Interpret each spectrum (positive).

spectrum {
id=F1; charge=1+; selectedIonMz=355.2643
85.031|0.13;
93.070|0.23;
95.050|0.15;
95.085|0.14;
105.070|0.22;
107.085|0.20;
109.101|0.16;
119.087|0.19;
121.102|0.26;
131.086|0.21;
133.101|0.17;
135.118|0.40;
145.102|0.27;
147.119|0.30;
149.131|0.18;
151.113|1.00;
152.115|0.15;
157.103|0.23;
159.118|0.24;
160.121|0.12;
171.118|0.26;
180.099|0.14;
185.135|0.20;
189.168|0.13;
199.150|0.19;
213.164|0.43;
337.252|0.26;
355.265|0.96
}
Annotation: The ion is C24H35O2+. (p = 0.99). RT 256 s.
Assigned peaks: 355.265 precursor; 337.252 C24H33O+ (loss of H2O); 213.164 C16H21+ (loss of C8H14O2); 199.150 C15H19+ (loss of C9H16O2); 185.135 C14H17+ (loss of C10H18O2); 171.118 C13H15+ (loss of C11H20O2); 159.118 C12H15+ (loss of C12H20O2); 157.103 C12H13+ (loss of C12H22O2); 151.113 C10H15O+; 147.119 C11H15+; 145.102 C11H13+; 135.118 C10H15+; 133.101 C10H13+; 131.086 C10H11+; 121.102 C9H13+; 119.087 C9H11+; 109.101 C8H13+; 107.085 C8H11+; 105.070 C8H9+; 95.085 C7H11+; 95.050 C6H7O+; 93.070 C7H9+

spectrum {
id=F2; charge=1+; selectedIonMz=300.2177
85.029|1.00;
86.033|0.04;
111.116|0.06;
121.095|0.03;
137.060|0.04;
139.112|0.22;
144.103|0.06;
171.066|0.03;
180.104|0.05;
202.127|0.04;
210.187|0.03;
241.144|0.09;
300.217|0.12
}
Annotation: acylcarnitine; CAR 9:1; C16H29NO4; [M+H]+. RT 236 s.
Assigned peaks: 300.217 precursor; 241.144 C13H21O4+ (loss of C3H9N); 144.103 C7H14NO2+ (loss of C9H16O2); 139.112 C9H15O+ (loss of C7H15NO3); 111.116 C8H15+ (loss of C8H15NO4); 85.029 C4H5O2+

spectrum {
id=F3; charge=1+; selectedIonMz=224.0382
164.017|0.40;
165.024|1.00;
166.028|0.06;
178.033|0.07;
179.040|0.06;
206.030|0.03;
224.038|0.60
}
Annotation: The ion is C10H10NO3S+. (p = 0.99). RT 195 s.
Assigned peaks: 224.038 precursor; 178.033 C9H8NOS+ (loss of CH2O2); 164.017 C8H6NOS+ (loss of C2H4O2)

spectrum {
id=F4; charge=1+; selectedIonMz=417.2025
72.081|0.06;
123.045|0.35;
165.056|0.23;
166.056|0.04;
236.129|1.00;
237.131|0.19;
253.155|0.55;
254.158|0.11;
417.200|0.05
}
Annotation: Ion C22H29N2O6+, likely [M+H]+ of C22H28N2O6; structure open. (p = 0.96). RT 182 s.
Assigned peaks: 417.200 precursor; 253.155 C13H21N2O3+ (loss of C9H8O3); 236.129 C13H18NO3+ (loss of C9H11NO3); 165.056 C9H9O3+; 123.045 C7H7O2+; 72.081 C4H10N+
Structure candidates for C22H28N2O6 [M+H]+, most likely first: O=C(CCc1ccc(O)c(O)c1)NCCCCNC(=O)CCc1ccc(O)c(O)c1 (in silico): 21%; O=C(CCc1ccc(O)cc1O)NCCCCNC(=O)CCc1ccc(O)cc1O: 4%; something else: 75%

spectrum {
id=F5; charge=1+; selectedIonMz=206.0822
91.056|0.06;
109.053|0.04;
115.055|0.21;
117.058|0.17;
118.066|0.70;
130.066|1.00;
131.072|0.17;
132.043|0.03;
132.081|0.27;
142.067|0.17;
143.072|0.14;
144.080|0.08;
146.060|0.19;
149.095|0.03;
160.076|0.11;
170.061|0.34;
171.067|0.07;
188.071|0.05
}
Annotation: C11H11NO3, seen as [M+H]+. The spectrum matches Indolelactic acid, O=C(O)C(O)Cc1c[nH]c2ccccc12 (MSI level 2). Class: Indoles and derivatives. RT 178 s.
Assigned peaks: 188.071 C11H10NO2+ (loss of H2O); 170.061 C11H8NO+ (loss of 2 H2O); 160.076 C10H10NO+ (loss of CH2O2); 146.060 C9H8NO+ (loss of C2H4O2); 144.080 C10H10N+ (loss of CH2O3); 142.067 C10H8N+ (loss of CH2O2 + H2O); 132.081 C9H10N+ (loss of C2H2O3); 130.066 C9H8N+ indolylmethyl (quinolinium); 118.066 C8H8N+ (loss of C3H4O3); 115.055 C9H7+ (loss of C2H5NO3)

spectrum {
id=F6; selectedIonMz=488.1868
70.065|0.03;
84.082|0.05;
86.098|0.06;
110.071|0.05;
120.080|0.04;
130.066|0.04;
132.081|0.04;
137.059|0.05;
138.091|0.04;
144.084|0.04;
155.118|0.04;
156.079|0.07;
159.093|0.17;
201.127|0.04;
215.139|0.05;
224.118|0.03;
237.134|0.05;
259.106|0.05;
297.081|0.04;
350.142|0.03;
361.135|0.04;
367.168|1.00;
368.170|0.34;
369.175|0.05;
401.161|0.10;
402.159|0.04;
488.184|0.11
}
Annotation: Unknown. RT 193 s.

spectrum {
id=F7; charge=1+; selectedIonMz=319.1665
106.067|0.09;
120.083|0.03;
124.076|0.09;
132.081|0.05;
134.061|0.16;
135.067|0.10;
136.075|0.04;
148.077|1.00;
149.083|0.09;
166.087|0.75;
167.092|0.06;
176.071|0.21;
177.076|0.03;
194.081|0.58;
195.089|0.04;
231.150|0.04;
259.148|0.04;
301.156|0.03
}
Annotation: The ion is C17H23N2O4+. (p = 0.99). RT 233 s.
Assigned peaks: 194.081 C10H12NO3+ (loss of C7H11NO); 176.071 C10H10NO2+ (loss of C7H13NO2); 166.087 C9H12NO2+ (loss of C8H11NO2); 148.077 C9H10NO+ (loss of C8H13NO3); 135.067 C5H11O4+ (loss of C12H12N2); 134.061 C8H8NO+ (loss of C9H15NO3); 132.081 C9H10N+ (loss of C8H13NO4); 124.076 C7H10NO+ (loss of C10H13NO3); 106.067 C7H8N+

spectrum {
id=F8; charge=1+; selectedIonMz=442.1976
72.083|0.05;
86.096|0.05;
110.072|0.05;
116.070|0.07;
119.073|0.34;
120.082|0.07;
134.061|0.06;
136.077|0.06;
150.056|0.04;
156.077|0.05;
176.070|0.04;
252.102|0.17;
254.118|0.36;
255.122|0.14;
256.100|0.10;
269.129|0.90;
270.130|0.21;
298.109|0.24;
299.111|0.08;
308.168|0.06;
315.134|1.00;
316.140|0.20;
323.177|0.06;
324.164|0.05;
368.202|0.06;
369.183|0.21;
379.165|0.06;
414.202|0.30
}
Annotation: Ion C23H28N3O6+, likely [M+H]+ of C23H27N3O6; structure open. Likely class: Carboxylic acids and derivatives. (p = 0.96). RT 148 s.
Assigned peaks: 414.202 C22H28N3O5+ (loss of CO); 379.165 C22H23N2O4+ (loss of CH5NO2); 369.183 C21H25N2O4+ (loss of C2H3NO2); 368.202 C21H26N3O3+ (loss of C2H2O3); 324.164 C20H22NO3+ (loss of C3H6N2O3); 323.177 C20H23N2O2+ (loss of C3H5NO4); 315.134 C17H19N2O4+ (loss of C6H9NO2); 308.168 C20H22NO2+ (loss of C3H6N2O4); 298.109 C17H16NO4+ (loss of C6H12N2O2); 270.130 C20H16N+ (loss of C3H12N2O6); 269.129 C16H17N2O2+ (loss of C7H11NO4); 256.100 C15H14NO3+ (loss of C8H14N2O3); 254.118 C16H16NO2+ (loss of C7H12N2O4); 252.102 C16H14NO2+ (loss of C7H14N2O4); 156.077 C6H10N3O2+; 150.056 C8H8NO2+; 136.077 C8H10NO+; 134.061 C8H8NO+; 120.082 C8H10N+; 116.070 C5H10NO2+; 110.072 C5H8N3+; 86.096 C5H12N+; 72.083 C4H10N+
Structure candidates for C23H27N3O6 [M+H]+, most likely first: CC(C)C1NC(=O)C(N)Cc2ccc(O)c(c2)Oc2ccc(cc2)CC(C(=O)O)NC1=O (in silico): 17%; something else: 83%

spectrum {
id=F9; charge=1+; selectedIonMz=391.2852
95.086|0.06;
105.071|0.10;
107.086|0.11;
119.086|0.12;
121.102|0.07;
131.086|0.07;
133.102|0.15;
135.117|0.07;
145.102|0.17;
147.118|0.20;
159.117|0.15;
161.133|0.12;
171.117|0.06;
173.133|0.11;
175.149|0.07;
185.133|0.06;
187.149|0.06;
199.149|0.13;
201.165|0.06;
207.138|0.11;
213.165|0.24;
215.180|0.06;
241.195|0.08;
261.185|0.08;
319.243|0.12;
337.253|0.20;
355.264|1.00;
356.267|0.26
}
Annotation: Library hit: cholic acid; C24H40O5; [M+H-H2O]+; CC(CCC(=O)O)C1CCC2C3C(O)CC4CC(O)CCC4(C)C3CC(O)C12C. Class: Steroids and steroid derivatives. RT 272 s.
Assigned peaks: 355.264 C24H35O2+ (loss of 2 H2O); 337.253 C24H33O+ (loss of 3 H2O); 319.243 C24H31+ (loss of H8O4); 261.185 C17H25O2+ (loss of C7H14O2); 241.195 C18H25+ (loss of C6H14O4); 215.180 C16H23+ (loss of C8H16O4); 213.165 C16H21+ (loss of C8H18O4); 207.138 C13H19O2+ (loss of C11H20O2); 201.165 C15H21+ (loss of C9H18O4); 199.149 C15H19+ (loss of C9H20O4); 187.149 C14H19+; 185.133 C14H17+; 175.149 C13H19+; 173.133 C13H17+; 171.117 C13H15+; 161.133 C12H17+; 159.117 C12H15+; 147.118 C11H15+; 145.102 C11H13+; 135.117 C10H15+; 133.102 C10H13+; 131.086 C10H11+; 121.102 C9H13+; 119.086 C9H11+; 107.086 C8H11+; 105.071 C8H9+

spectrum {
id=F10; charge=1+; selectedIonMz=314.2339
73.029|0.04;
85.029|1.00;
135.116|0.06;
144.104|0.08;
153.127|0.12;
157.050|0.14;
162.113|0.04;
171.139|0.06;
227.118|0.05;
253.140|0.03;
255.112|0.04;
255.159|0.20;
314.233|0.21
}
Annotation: [M+H]+ of CAR 10:1, C17H31NO4 (rule-based lipid annotation). RT 265 s.
Assigned peaks: 314.233 precursor; 255.159 C14H23O4+ (loss of C3H9N); 171.139 C10H19O2+ (loss of C7H13NO2); 162.113 C7H16NO3+ (loss of C10H16O); 157.050 C7H9O4+ (loss of C10H23N); 153.127 C10H17O+ (loss of C7H15NO3); 144.104 C7H14NO2+ (loss of C10H18O2); 135.116 C10H15+ (loss of C7H17NO4); 85.029 C4H5O2+

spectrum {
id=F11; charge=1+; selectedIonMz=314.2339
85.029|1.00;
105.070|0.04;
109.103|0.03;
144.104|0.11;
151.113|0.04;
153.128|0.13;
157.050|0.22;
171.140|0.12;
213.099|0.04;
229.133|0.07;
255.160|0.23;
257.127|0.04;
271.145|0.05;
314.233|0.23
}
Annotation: Level 3: CAR 10:1 | C17H31NO4 | [M+H]+. RT 267 s.
Assigned peaks: 314.233 precursor; 255.160 C14H23O4+ (loss of C3H9N); 171.140 C10H19O2+ (loss of C7H13NO2); 157.050 C7H9O4+ (loss of C10H23N); 153.128 C10H17O+ (loss of C7H15NO3); 151.113 C10H15O+ (loss of C7H17NO3); 144.104 C7H14NO2+ (loss of C10H18O2); 85.029 C4H5O2+

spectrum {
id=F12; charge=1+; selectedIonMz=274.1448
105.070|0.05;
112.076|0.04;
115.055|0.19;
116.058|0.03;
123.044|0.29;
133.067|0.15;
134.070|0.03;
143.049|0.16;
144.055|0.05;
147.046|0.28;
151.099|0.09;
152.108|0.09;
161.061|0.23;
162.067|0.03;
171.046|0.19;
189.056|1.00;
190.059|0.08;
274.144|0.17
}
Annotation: The ion is C16H20NO3+. (p = 1.00). RT 259 s.
Assigned peaks: 274.144 precursor; 189.056 C11H9O3+ (loss of C5H11N); 171.046 C11H7O2+ (loss of C5H13NO); 161.061 C10H9O2+ (loss of C6H11NO); 152.108 C9H14NO+ (loss of C7H6O2); 147.046 C9H7O2+ (loss of C7H13NO); 143.049 C10H7O+ (loss of C6H13NO2); 133.067 C9H9O+ (loss of C7H11NO2); 123.044 C7H7O2+ (loss of C9H13NO); 115.055 C9H7+ (loss of C7H13NO3); 112.076 C6H10NO+ (loss of C10H10O2); 105.070 C8H9+ (loss of C8H11NO3)

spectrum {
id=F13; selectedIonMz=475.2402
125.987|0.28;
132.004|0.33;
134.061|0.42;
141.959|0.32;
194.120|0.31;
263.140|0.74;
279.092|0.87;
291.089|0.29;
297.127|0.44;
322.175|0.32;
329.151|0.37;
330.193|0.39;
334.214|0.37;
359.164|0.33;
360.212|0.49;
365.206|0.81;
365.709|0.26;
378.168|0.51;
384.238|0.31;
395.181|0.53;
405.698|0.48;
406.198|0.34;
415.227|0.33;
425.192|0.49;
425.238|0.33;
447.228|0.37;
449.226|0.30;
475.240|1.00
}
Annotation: Not annotated. RT 156 s.

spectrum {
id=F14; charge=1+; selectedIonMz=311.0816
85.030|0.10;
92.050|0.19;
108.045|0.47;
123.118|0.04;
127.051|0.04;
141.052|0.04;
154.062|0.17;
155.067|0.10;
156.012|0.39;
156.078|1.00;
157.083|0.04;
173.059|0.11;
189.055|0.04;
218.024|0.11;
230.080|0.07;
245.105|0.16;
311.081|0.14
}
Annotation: Sulfadimethoxine, C12H14N4O4S, [M+H]+, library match (level 2). SMILES COc1cc(NS(=O)(=O)c2ccc(N)cc2)nc(OC)n1 The spectrum does not separate it from Sulfadoxine (COc1ncnc(NS(=O)(=O)c2ccc(N)cc2)c1OC). Compound class: Benzenoids > Benzene and substituted derivatives. RT 230 s.
Assigned peaks: 311.081 precursor; 245.105 C12H13N4O2+ (loss of H2O2S); 218.024 C6H8N3O4S+ (loss of C6H7N); 156.078 C6H10N3O2+ (loss of C6H5NO2S); 156.012 C6H6NO2S+ (loss of C6H9N3O2); 154.062 C6H8N3O2+ (loss of C6H7NO2S); 127.051 C5H7N2O2+ (loss of C7H8N2O2S); 108.045 C6H6NO+; 92.050 C6H6N+

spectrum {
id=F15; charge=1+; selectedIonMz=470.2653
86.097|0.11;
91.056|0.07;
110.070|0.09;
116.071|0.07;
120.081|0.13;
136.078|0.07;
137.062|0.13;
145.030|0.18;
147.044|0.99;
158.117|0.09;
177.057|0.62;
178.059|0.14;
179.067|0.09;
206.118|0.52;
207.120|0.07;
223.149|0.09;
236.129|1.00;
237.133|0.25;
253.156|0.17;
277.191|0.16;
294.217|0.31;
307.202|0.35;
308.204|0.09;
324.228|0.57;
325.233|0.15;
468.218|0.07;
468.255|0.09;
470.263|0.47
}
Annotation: Ion C26H36N3O5+, likely [M+H]+ of C26H35N3O5; structure open. (p = 0.93). RT 194 s.
Assigned peaks: 470.263 precursor; 324.228 C17H30N3O3+ (loss of C9H6O2); 307.202 C17H27N2O3+ (loss of C9H9NO2); 294.217 C16H28N3O2+ (loss of C10H8O3); 277.191 C16H25N2O2+ (loss of C10H11NO3); 253.156 C13H21N2O3+; 236.129 C13H18NO3+; 223.149 C17H19+; 206.118 C12H16NO2+; 179.067 C5H11N2O5+; 177.057 C10H9O3+; 158.117 C8H16NO2+; 147.044 C9H7O2+; 145.030 C9H5O2+; 137.062 C8H9O2+; 136.078 C8H10NO+; 120.081 C8H10N+; 116.071 C5H10NO2+; 110.070 C5H8N3+; 91.056 C7H7+; 86.097 C5H12N+

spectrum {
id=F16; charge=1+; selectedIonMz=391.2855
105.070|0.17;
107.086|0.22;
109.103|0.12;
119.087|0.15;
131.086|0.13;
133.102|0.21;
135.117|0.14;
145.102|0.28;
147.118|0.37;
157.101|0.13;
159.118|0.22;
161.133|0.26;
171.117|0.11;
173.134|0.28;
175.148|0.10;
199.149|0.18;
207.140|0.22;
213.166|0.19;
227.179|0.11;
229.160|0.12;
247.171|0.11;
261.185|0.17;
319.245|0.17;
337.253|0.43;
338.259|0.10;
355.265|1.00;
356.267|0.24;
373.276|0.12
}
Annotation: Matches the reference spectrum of cholic acid. Formula C24H40O5, ion [M+H-H2O]+, structure CC(CCC(=O)O)C1CCC2C3C(O)CC4CC(O)CCC4(C)C3CC(O)C12C. Ambiguous: 3a,4b,7a-trihydroxy-5b-cholanoic acid (CC(CCC(=O)O)C1CCC2C3C(O)CC4C(O)C(O)CCC4(C)C3CCC12C) fits too. Class: Steroids and steroid derivatives. RT 256 s.
Assigned peaks: 373.276 C24H37O3+ (loss of H2O); 355.265 C24H35O2+ (loss of 2 H2O); 337.253 C24H33O+ (loss of 3 H2O); 319.245 C24H31+ (loss of H8O4); 261.185 C17H25O2+ (loss of C7H14O2); 247.171 C16H23O2+ (loss of C8H16O2); 229.160 C16H21O+ (loss of C8H18O3); 227.179 C17H23+ (loss of C7H16O4); 213.166 C16H21+ (loss of C8H18O4); 207.140 C13H19O2+ (loss of C11H20O2); 199.149 C15H19+ (loss of C9H20O4); 175.148 C13H19+; 173.134 C13H17+; 171.117 C13H15+; 161.133 C12H17+; 159.118 C12H15+; 157.101 C12H13+; 147.118 C11H15+; 145.102 C11H13+; 135.117 C10H15+; 133.102 C10H13+; 131.086 C10H11+; 119.087 C9H11+; 109.103 C8H13+; 107.086 C8H11+; 105.070 C8H9+

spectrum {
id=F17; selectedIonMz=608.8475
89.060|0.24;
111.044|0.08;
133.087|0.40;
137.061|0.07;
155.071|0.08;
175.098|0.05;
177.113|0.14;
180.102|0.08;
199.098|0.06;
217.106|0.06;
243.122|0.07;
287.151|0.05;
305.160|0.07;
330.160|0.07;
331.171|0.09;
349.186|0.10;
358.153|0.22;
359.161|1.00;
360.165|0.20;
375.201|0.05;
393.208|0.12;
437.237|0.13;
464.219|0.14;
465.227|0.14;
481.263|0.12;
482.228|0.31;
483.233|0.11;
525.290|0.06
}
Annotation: Not annotated. RT 230 s.

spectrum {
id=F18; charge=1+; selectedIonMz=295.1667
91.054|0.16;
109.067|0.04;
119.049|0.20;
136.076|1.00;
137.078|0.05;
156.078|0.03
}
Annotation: H-Tyr-Leu-OH, CC(C)CC(NC(=O)C(N)Cc1ccc(O)cc1)C(=O)O or a close isomer (C15H22N2O4, [M+H]+). Likely class: Carboxylic acids and derivatives. (p = 0.95). RT 108 s.
Assigned peaks: 136.076 C8H10NO+ (loss of C7H13NO3); 119.049 C8H7O+ (loss of C7H16N2O3); 109.067 C7H9O+ (loss of C8H14N2O3); 91.054 C7H7+
Structure candidates for C15H22N2O4 [M+H]+, most likely first: H-Tyr-Leu-OH, CC(C)CC(NC(=O)C(N)Cc1ccc(O)cc1)C(=O)O: 40%; H-Tyr-Ile-OH, CCC(C)C(NC(=O)C(N)Cc1ccc(O)cc1)C(=O)O: 9%; something else: 51%

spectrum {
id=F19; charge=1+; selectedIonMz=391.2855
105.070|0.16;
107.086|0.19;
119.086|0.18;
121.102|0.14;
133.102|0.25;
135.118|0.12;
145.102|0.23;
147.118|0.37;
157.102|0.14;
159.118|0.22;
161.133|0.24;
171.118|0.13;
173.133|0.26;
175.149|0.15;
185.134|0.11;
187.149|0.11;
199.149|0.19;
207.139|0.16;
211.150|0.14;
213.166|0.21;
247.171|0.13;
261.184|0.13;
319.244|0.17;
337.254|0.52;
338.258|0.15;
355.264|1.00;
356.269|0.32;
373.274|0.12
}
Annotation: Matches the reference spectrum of cholic acid. Formula C24H40O5, ion [M+H-H2O]+, structure CC(CCC(=O)O)C1CCC2C3C(O)CC4CC(O)CCC4(C)C3CC(O)C12C. Could also be 3a,4b,7a-trihydroxy-5b-cholanoic acid (CC(CCC(=O)O)C1CCC2C3C(O)CC4C(O)C(O)CCC4(C)C3CCC12C). (Lipids and lipid-like molecules > Steroids and steroid derivatives). RT 254 s.
Assigned peaks: 373.274 C24H37O3+ (loss of H2O); 355.264 C24H35O2+ (loss of 2 H2O); 337.254 C24H33O+ (loss of 3 H2O); 319.244 C24H31+ (loss of H8O4); 261.184 C17H25O2+ (loss of C7H14O2); 247.171 C16H23O2+ (loss of C8H16O2); 213.166 C16H21+ (loss of C8H18O4); 211.150 C16H19+ (loss of C8H20O4); 207.139 C13H19O2+ (loss of C11H20O2); 199.149 C15H19+ (loss of C9H20O4); 187.149 C14H19+; 185.134 C14H17+; 175.149 C13H19+; 173.133 C13H17+; 171.118 C13H15+; 161.133 C12H17+; 159.118 C12H15+; 157.102 C12H13+; 147.118 C11H15+; 145.102 C11H13+; 135.118 C10H15+; 133.102 C10H13+; 121.102 C9H13+; 119.086 C9H11+; 107.086 C8H11+; 105.070 C8H9+

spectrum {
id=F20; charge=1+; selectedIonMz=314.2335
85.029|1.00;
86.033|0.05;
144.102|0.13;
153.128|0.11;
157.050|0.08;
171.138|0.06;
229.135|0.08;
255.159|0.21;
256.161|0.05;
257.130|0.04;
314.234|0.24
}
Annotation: [M+H]+ of CAR 10:1, C17H31NO4 (rule-based lipid annotation). RT 269 s.
Assigned peaks: 314.234 precursor; 255.159 C14H23O4+ (loss of C3H9N); 171.138 C10H19O2+ (loss of C7H13NO2); 157.050 C7H9O4+ (loss of C10H23N); 153.128 C10H17O+ (loss of C7H15NO3); 144.102 C7H14NO2+ (loss of C10H18O2); 85.029 C4H5O2+

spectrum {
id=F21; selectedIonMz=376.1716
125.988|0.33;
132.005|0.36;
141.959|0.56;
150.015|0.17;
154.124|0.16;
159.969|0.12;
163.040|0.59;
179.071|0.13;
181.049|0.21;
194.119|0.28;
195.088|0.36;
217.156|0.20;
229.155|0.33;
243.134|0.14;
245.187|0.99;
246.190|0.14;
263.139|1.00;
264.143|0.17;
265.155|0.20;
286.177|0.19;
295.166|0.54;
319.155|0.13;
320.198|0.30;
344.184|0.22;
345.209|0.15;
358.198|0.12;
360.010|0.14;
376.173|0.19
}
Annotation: Not annotated. RT 119 s.

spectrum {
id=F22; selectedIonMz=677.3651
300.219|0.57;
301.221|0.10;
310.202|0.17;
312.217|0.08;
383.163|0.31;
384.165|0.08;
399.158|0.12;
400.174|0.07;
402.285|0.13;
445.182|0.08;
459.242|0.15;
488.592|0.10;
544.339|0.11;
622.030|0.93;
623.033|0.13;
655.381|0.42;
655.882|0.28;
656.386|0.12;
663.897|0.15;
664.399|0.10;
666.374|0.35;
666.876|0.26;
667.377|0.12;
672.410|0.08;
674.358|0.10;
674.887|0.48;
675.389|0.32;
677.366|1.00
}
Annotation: No annotation. RT 236 s.

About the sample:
Source: Homo sapiens
Acquired on: maXis
Preparation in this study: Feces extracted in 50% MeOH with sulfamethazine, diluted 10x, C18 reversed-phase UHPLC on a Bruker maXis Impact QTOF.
Method: C18 RP-UHPLC, Bruker maXis Impact
Material: feces
Clinical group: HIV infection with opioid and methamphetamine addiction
Extract: 50% methanol
Treatment: no buffer
Dataset: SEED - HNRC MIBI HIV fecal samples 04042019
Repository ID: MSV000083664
